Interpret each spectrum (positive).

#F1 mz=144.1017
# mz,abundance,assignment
60.0446,2476,C2H6NO+
74.0601,1827,C3H8NO+
84.9596,1769,
85.0283,6608,C4H5O2+
98.0600,5204,C5H8NO+
98.0963,8423,C6H12N+
116.9720,3164,
117.9793,1297,
126.0548,2724,
144.1020,10000,precursor
Call: Composition C7H14NO2+; not identified further. Likely class: Carboxylic acids and derivatives. tR 6.0 min.

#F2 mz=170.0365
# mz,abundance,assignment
92.0491,168,
106.0651,652,C7H8N+
107.0490,187,
125.0149,228,
134.0599,7139,C8H8NO+
135.0676,1021,C8H9NO+•
153.0101,225,
170.0365,10000,precursor
Call: Composition C8H9ClNO+; not identified further. Possibly formed in the source. tR 6.0 min.

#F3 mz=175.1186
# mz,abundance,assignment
60.0558,5093,
70.0652,3542,C4H8N+
72.0808,419,C4H10N+
112.0870,519,C5H10N3+
116.0705,4038,C5H10NO2+ (piece *CCCC(N)C(=O)O)
130.0974,1725,C5H12N3O+
131.9956,651,
157.1083,394,C6H13N4O+
158.0923,1775,C6H12N3O2+
175.1189,10000,precursor
Call: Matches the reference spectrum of Arginine. Formula C6H14N4O2, ion [M+H]+, structure C(CCNC(=N)N)C(N)C(=O)O. Belongs to Organic acids and derivatives / Carboxylic acids and derivatives. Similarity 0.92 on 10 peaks. tR 6.1 min.

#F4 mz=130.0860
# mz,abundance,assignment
56.0498,537,C3H6N+
84.0443,10000,C4H6NO+
84.0807,4026,C5H10N+
88.9522,410,
97.0076,1538,
102.0218,424,
107.0007,783,
112.0754,424,C6H10NO+
120.0233,497,
130.0862,2419,precursor
Call: Composition C6H12NO2+; not identified further. Likely class: Carboxylic acids and derivatives. Possibly formed in the source. tR 6.1 min.

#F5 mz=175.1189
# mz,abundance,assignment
60.0558,4709,
70.0651,4292,C4H8N+
72.0807,704,C4H10N+
84.9596,743,
116.0705,4663,C5H10NO2+ (piece *CCCC(N)C(=O)O)
119.0016,461,
130.0972,1550,C5H12N3O+
158.0924,1667,C6H12N3O2+
165.0070,724,
175.1188,10000,precursor
Call: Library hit: Arginine; C6H14N4O2; [M+H]+; N=C(N)NCCCC(N)C(=O)O. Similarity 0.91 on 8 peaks. tR 5.9 min.

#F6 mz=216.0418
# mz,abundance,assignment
70.0651,2754,C4H8N+
71.0684,1534,
86.0963,327,
88.0390,238,
107.0492,332,
134.0600,767,C8H8NO+
157.0052,1639,C7H6ClO2+
170.0366,10000,C8H9ClNO+
199.0157,1960,C9H8ClO3+
216.0417,1316,precursor
Call: C9H11ClNO3+; most likely C9H10ClNO3 as [M+H]+. No structure assigned. Likely class: Carboxylic acids and derivatives. tR 5.9 min.
Candidates for C9H10ClNO3 [M+H]+, with the chance of each: 3-Chlorotyrosine, NC(Cc1ccc(O)c(Cl)c1)C(=O)O: 0.30; 2-amino-3-(2-chloro-4-hydroxyphenyl)propanoic acid, NC(Cc1ccc(O)cc1Cl)C(=O)O: 0.05; none of these: 0.65

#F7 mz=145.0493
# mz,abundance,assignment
53.0389,609,C4H5+
57.0337,618,C3H5O+
71.0491,3186,C4H7O+
81.0334,1002,C5H5O+
83.0127,1010,
85.0282,1542,C4H5O2+
99.0439,10000,C5H7O2+
116.9660,1272,
127.0388,3027,C6H7O3+
145.0494,3442,precursor
Call: Level 3: related to the [M+H-H2O]+ ion of Monomethyl glutaric acid, COC(=O)CCCC(=O)O, with +O (+15.9949 Da). That gives C6H9O4+. The formula is firmer than the structure. tR 6.0 min.

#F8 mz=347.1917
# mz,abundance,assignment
74.0599,1327,C3H8NO+
120.0654,10000,C4H10NO3+
182.1287,5488,C9H16N3O+
183.1127,6196,C9H15N2O2+
200.1391,4814,C9H18N3O2+
210.1235,4231,C10H16N3O2+
211.1067,1261,C10H15N2O3+
228.1334,1681,C10H18N3O3+
312.1546,1681,C14H22N3O5+
329.1812,5254,C14H25N4O5+
Call: C14H27N4O6+; most likely C14H26N4O6 as [M+H]+. No structure assigned. tR 6.2 min.
Candidates for C14H26N4O6 [M+H]+, with the chance of each: Gln-Val-Thr, CC(C)C(NC(=O)C(N)CCC(N)=O)C(=O)NC(C(=O)O)C(C)O: 0.44; none of these: 0.56

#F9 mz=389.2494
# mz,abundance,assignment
70.0650,233,C4H8N+
157.1078,291,C6H13N4O+
158.0917,225,C6H12N3O2+
175.1187,2502,C6H15N4O2+
187.1437,1306,C9H19N2O2+
215.1393,432,C10H19N2O3+
271.1768,286,C12H23N4O3+
310.1836,250,
345.2239,566,C14H29N6O4+
389.2500,10000,precursor
Call: C16H33N6O5+; most likely C16H32N6O5 as [M+H]+. No structure assigned. Likely class: Polypeptides. tR 6.2 min.

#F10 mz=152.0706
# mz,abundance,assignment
58.0654,174,
59.0730,244,
107.0489,289,C7H7O+
107.9506,215,
107.9598,713,
110.0599,5088,C6H8NO+
121.0298,175,
124.0756,363,C7H10NO+
134.0600,437,C8H8NO+
152.0705,10000,precursor
Call: Composition C8H10NO2+; not identified further. tR 5.9 min.

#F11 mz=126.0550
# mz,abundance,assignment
56.0498,1368,C3H6N+
80.0494,9790,C5H6N+
84.0444,3389,C4H6NO+
84.0806,1096,
84.9596,3955,
89.9398,1118,
98.0600,2917,C5H8NO+
107.9503,2186,
108.0442,1993,C6H6NO+
126.0549,10000,precursor
Call: Composition C6H8NO2+; not identified further. tR 6.0 min.

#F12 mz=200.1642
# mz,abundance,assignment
70.0650,945,C4H8N+
74.0967,1052,C4H12N+
86.0962,2981,C5H12N+
88.0393,1327,C3H6NO2+
98.0963,617,C6H12N+
100.0758,501,C5H10NO+
154.1589,10000,C10H20N+
158.0079,887,
183.1123,609,
200.1648,9336,precursor
Call: C11H22NO2+; most likely C11H21NO2 as [M+H]+. No structure assigned. tR 5.9 min.

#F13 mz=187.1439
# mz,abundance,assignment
56.0498,2598,C3H6N+
70.0652,2888,C4H8N+
72.0808,4172,C4H10N+
74.0601,3511,C3H8NO+
86.0964,6250,C5H12N+
88.0215,7510,
101.0709,10000,C4H9N2O+
142.1225,7192,C8H16NO+
159.1124,5928,C7H15N2O2+
187.1442,7808,precursor
Call: Composition C9H19N2O2+; not identified further. tR 6.0 min.

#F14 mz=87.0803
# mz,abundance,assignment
53.0025,696,
56.9650,453,
59.0494,1323,C3H7O+
67.0195,275,
67.0544,287,
68.9823,317,
69.0335,2598,
69.0699,10000,C5H9+
70.0731,1170,
87.0804,2427,precursor
Call: C5H11O+; most likely C5H10O as [M+H]+. No structure assigned. tR 6.2 min.
Candidates for C5H10O [M+H]+, with the chance of each: Cyclopentanol, OC1CCCC1: 0.18; Isoprenol, C=C(C)CCO: 0.10; 2-methyl-3-buten-2-ol, C=CC(C)(C)O: 0.06; Pentanal, CCCCC=O: 0.05; 4-penten-2-ol, C=CCC(C)O: 0.04; none of these: 0.57

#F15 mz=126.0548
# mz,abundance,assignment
80.0494,8345,C5H6N+
84.0443,3462,C4H6NO+
84.9596,3606,
89.9397,1370,
98.0598,1460,C5H8NO+
102.9560,840,
102.9703,984,
107.9501,3220,
108.0443,2424,C6H6NO+
126.0548,10000,precursor
Call: Composition C6H8NO2+; not identified further. tR 6.3 min.

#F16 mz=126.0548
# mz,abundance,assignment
56.0498,1127,C3H6N+
80.0494,8306,C5H6N+
84.0444,3628,C4H6NO+
84.0806,1094,
84.9597,5278,
89.9398,1542,
98.0599,2649,C5H8NO+
107.9503,2573,
108.0442,3018,C6H6NO+
126.0550,10000,precursor
Call: Composition C6H8NO2+; not identified further. tR 5.9 min.

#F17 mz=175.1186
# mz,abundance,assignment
60.0558,4568,
70.0651,4475,C4H8N+
72.0808,416,C4H10N+
84.9596,380,
112.0870,408,C5H10N3+
116.0705,4797,C5H10NO2+ (piece *CCCC(N)C(=O)O)
130.0973,1560,C5H12N3O+
157.1084,589,C6H13N4O+
158.0925,1881,C6H12N3O2+
175.1189,10000,precursor
Call: [M+H]+, C6H14N4O2, N=C(N)NCCCC(N)C(=O)O, Arginine [level 2]. Class: Carboxylic acids and derivatives. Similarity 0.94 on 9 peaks. tR 6.0 min.

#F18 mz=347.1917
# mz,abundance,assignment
74.0599,1298,C3H8NO+
102.0547,1086,C4H8NO2+
120.0654,10000,C4H10NO3+
182.1286,5601,C9H16N3O+
183.1127,5820,C9H15N2O2+
200.1391,4502,C9H18N3O2+
210.1235,3711,C10H16N3O2+
228.1340,1703,C10H18N3O3+
312.1546,1417,C14H22N3O5+
329.1812,5249,C14H25N4O5+
Call: C14H27N4O6+; most likely C14H26N4O6 as [M+H]+. No structure assigned. tR 5.9 min.
Candidates for C14H26N4O6 [M+H]+, with the chance of each: Gln-Val-Thr, CC(C)C(NC(=O)C(N)CCC(N)=O)C(=O)NC(C(=O)O)C(C)O: 0.44; none of these: 0.56

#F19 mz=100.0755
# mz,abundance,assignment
55.0545,851,C4H7+
56.0497,1107,C3H6N+
58.9980,651,
70.0369,435,
72.0443,840,C3H6NO+
72.0808,794,C4H10N+
77.0084,491,
82.0651,641,C5H8N+
83.0853,447,
100.0756,10000,precursor
Call: Composition C5H10NO+; not identified further. tR 6.1 min.
Candidates for C5H11NO2 [M+H-H2O]+, with the chance of each: VALINE, CC(C)C(N)C(=O)O: 0.05; 5-aminopentanoate, NCCCCC(=O)O: 0.04; 2-amino-4-hydroxypentan-3-one, CC(N)C(=O)C(C)O: 0.04; none of these: 0.87

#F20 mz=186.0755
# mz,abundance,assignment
56.0498,10000,C3H6N+
58.0653,4224,C3H8N+
84.0443,7182,C4H6NO+
85.0285,4203,C4H5O2+
114.0546,4641,C5H8NO2+
126.0546,6963,C6H8NO2+
138.0548,8911,C7H8NO2+
144.0653,3338,C6H10NO3+
175.1186,8357,
186.0759,5843,precursor
Call: Composition C8H12NO4+; not identified further. tR 5.9 min.

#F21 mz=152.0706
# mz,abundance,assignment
58.0652,296,
59.0731,590,
92.9003,331,
107.0491,335,C7H7O+
107.9598,979,
110.0599,5576,C6H8NO+
111.0438,386,C6H7O2+
124.0757,454,C7H10NO+
134.0600,536,C8H8NO+
152.0705,10000,precursor
Call: Composition C8H10NO2+; not identified further. tR 6.2 min.

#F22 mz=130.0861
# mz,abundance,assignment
55.9347,950,
56.0497,746,C3H6N+
56.9351,750,
70.9418,793,
84.0443,10000,C4H6NO+
84.0807,5508,C5H10N+
97.0076,2239,
107.0006,965,
112.0757,1024,C6H10NO+
130.0860,4431,precursor
Call: Composition C6H12NO2+; not identified further. Likely class: Carboxylic acids and derivatives. tR 6.2 min.

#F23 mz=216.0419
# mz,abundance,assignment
70.0651,10000,C4H8N+
71.0684,6113,
131.0531,325,
134.0602,350,
157.0048,892,C7H6ClO2+
170.0365,5459,C8H9ClNO+
170.1365,508,
174.0957,823,
199.0158,869,C9H8ClO3+
216.0419,776,precursor
Call: C9H11ClNO3+; most likely C9H10ClNO3 as [M+H]+. No structure assigned. Likely class: Carboxylic acids and derivatives. tR 6.2 min.
Candidates for C9H10ClNO3 [M+H]+, with the chance of each: 3-Chlorotyrosine, NC(Cc1ccc(O)c(Cl)c1)C(=O)O: 0.30; 2-amino-3-(2-chloro-4-hydroxyphenyl)propanoic acid, NC(Cc1ccc(O)cc1Cl)C(=O)O: 0.05; none of these: 0.65

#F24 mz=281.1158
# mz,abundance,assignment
55.0546,354,
56.0499,270,
72.0807,10000,C4H10N+
136.0427,461,C4H10NO2S+
182.0480,8862,C5H12NO4S+
281.1158,2474,precursor
Call: C10H21N2O5S+; most likely C10H20N2O5S as [M+H]+. No structure assigned. Likely class: Carboxylic acids and derivatives. tR 5.9 min.
Candidates for C10H20N2O5S [M+H]+, with the chance of each: CC(C)C(N)C(=O)NC(CCS(C)(=O)=O)C(=O)O (in silico): 0.09; 2-(2-aminopentanoylamino)-4-methylsulfonylbutanoic acid, CCCC(N)C(=O)NC(CCS(C)(=O)=O)C(=O)O: 0.06; none of these: 0.85

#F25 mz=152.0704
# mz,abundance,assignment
58.0655,309,
59.0730,210,
96.0442,316,C5H6NO+
107.0492,548,C7H7O+
107.9598,544,
108.0443,226,
110.0600,5869,C6H8NO+
124.0761,259,C7H10NO+
134.0601,432,C8H8NO+
152.0705,10000,precursor
Call: Composition C8H10NO2+; not identified further. tR 6.0 min.

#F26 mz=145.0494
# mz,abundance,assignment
57.0337,520,C3H5O+
71.0491,2659,C4H7O+
81.0335,937,C5H5O+
83.0127,1100,
85.0282,1260,C4H5O2+
99.0440,10000,C5H7O2+
101.0232,484,C4H5O3+
116.9660,1110,
127.0389,2896,C6H7O3+
145.0494,3345,precursor
Call: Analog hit: Monomethyl glutaric acid | COC(=O)CCCC(=O)O | [M+H-H2O]+ | delta +15.9949 | +O. That gives C6H9O4+. The scaffold is a hypothesis. tR 6.1 min.

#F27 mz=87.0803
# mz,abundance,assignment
53.0026,424,
56.9651,599,
59.0495,1609,C3H7O+
68.9822,397,
69.0336,2462,
69.0699,10000,C5H9+
70.0733,1241,
72.9370,434,
85.0227,792,
87.0803,2496,precursor
Call: C5H11O+; most likely C5H10O as [M+H]+. No structure assigned. Likely class: Organooxygen compounds. tR 6.0 min.
Candidates for C5H10O [M+H]+, with the chance of each: Cyclopentanol, OC1CCCC1: 0.18; Isoprenol, C=C(C)CCO: 0.10; 2-methyl-3-buten-2-ol, C=CC(C)(C)O: 0.06; Pentanal, CCCCC=O: 0.05; 4-penten-2-ol, C=CCC(C)O: 0.04; none of these: 0.57

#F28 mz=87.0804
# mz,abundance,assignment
59.0494,1525,C3H7O+
69.0336,2695,
69.0699,10000,C5H9+
70.0733,869,
87.0804,2451,precursor
Call: C5H11O+; most likely C5H10O as [M+H]+. No structure assigned. tR 6.1 min.
Candidates for C5H10O [M+H]+, with the chance of each: Cyclopentanol, OC1CCCC1: 0.13; 2-Methyltetrahydrofuran, CC1CCCO1: 0.05; Isoprenol, C=C(C)CCO: 0.04; Tetrahydropyran, C1CCOCC1: 0.03; none of these: 0.75

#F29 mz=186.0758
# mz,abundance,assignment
56.0497,6179,C3H6N+
84.0443,7273,C4H6NO+
85.0283,4058,C4H5O2+
86.0962,4902,C5H12N+
114.0549,5303,C5H8NO2+
126.0550,9566,C6H8NO2+
138.0549,10000,C7H8NO2+
144.0655,5369,C6H10NO3+
175.1187,7383,
186.0756,7244,precursor
Call: Composition C8H12NO4+; not identified further. tR 6.3 min.

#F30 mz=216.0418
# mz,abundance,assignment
70.0652,6641,C4H8N+
71.0684,3813,
131.0537,296,
134.0600,705,C8H8NO+
157.0049,1497,C7H6ClO2+
170.0365,10000,C8H9ClNO+
170.1366,257,
174.0957,750,
199.0155,1411,C9H8ClO3+
216.0420,1204,precursor
Call: C9H11ClNO3+; most likely C9H10ClNO3 as [M+H]+. No structure assigned. Likely class: Carboxylic acids and derivatives. tR 6.1 min.
Candidates for C9H10ClNO3 [M+H]+, with the chance of each: 3-Chlorotyrosine, NC(Cc1ccc(O)c(Cl)c1)C(=O)O: 0.30; 2-amino-3-(2-chloro-4-hydroxyphenyl)propanoic acid, NC(Cc1ccc(O)cc1Cl)C(=O)O: 0.05; none of these: 0.65

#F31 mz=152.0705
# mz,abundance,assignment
58.0655,342,
59.0732,515,
92.0813,267,
92.9001,443,
107.0494,432,C7H7O+
107.9596,486,
110.0599,5391,C6H8NO+
124.0751,316,C7H10NO+
134.0600,313,C8H8NO+
152.0705,10000,precursor
Call: Composition C8H10NO2+; not identified further. tR 6.1 min.

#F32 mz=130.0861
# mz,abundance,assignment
56.0497,320,
70.0368,277,
70.9417,258,
84.0443,10000,C4H6NO+
84.0807,1631,C5H10N+
87.0635,280,
88.9523,242,
97.0076,708,
102.0219,274,
130.0861,1089,precursor
Call: Composition C6H12NO2+; not identified further. Likely class: Carboxylic acids and derivatives. Possibly formed in the source. tR 5.9 min.

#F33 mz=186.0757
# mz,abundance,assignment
56.0497,10000,C3H6N+
58.0654,3746,C3H8N+
70.0652,2969,C4H8N+
84.0443,9425,C4H6NO+
86.0964,4947,C5H12N+
114.0547,3251,C5H8NO2+
126.0549,4679,C6H8NO2+
138.0549,6720,C7H8NO2+
175.1190,9295,
186.0758,4406,precursor
Call: Composition C8H12NO4+; not identified further. tR 6.0 min.

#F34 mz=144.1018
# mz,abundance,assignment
60.0445,1892,C2H6NO+
74.0600,1753,C3H8NO+
85.0284,6326,C4H5O2+
98.0599,5182,C5H8NO+
98.0964,6765,C6H12N+
116.9719,5458,
117.9796,1807,
126.0547,3343,
132.9664,1227,
144.1018,10000,precursor
Call: Composition C7H14NO2+; not identified further. Likely class: Carboxylic acids and derivatives. tR 6.1 min.

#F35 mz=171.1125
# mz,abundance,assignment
55.0545,565,C4H7+
72.0444,3580,C3H6NO+
72.0808,10000,C4H10N+
83.0854,965,C6H11+
89.0708,6965,C3H9N2O+
100.0758,300,
142.0866,314,
143.1177,2628,C7H15N2O+
171.1125,401,precursor
Call: Composition C8H15N2O2+; not identified further. Likely class: Carboxylic acids and derivatives. tR 6.2 min.

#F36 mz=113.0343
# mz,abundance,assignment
57.0337,311,C3H5O+
67.0179,320,
67.0544,296,
70.0288,2815,C3H4NO+
71.9294,418,
71.9403,435,
72.9371,285,
95.0125,497,
96.0079,1947,C4H2NO2+
113.0344,10000,precursor
Call: C4H5N2O2+; most likely C4H4N2O2 as [M+H]+. No structure assigned. tR 5.9 min.
Candidates for C4H4N2O2 [M+H]+, with the chance of each: Uracil, O=c1cc[nH]c(=O)[nH]1: 0.49; none of these: 0.51

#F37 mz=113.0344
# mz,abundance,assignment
57.0338,309,C3H5O+
67.0180,366,
67.0543,247,
70.0288,3284,C3H4NO+
71.9292,567,
71.9401,272,
95.0127,539,
95.0238,249,C4H3N2O+
96.0079,1769,C4H2NO2+
113.0344,10000,precursor
Call: C4H5N2O2+; most likely C4H4N2O2 as [M+H]+. No structure assigned. tR 6.0 min.
Candidates for C4H4N2O2 [M+H]+, with the chance of each: Uracil, O=c1cc[nH]c(=O)[nH]1: 0.49; none of these: 0.51

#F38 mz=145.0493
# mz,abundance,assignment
57.0337,652,C3H5O+
71.0491,3000,C4H7O+
81.0335,745,C5H5O+
83.0127,1172,C4H3O2+
85.0283,1266,C4H5O2+
99.0439,10000,C5H7O2+
101.0233,681,C4H5O3+
116.9659,1213,
127.0388,3286,C6H7O3+
145.0494,3469,precursor
Call: Composition C6H9O4+; not identified further. tR 6.2 min.

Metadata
Organism or sample type: Homo sapiens
Preparation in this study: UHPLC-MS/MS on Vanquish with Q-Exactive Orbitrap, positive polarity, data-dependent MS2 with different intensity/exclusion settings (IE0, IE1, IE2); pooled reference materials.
Sample metadata: method: LC-MS/MS positive, data-dependent MS2 setting IE2; material: vaginal fluid
Title: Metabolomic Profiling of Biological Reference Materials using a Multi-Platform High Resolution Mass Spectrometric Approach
Tags: Metabolomics, Biofluid
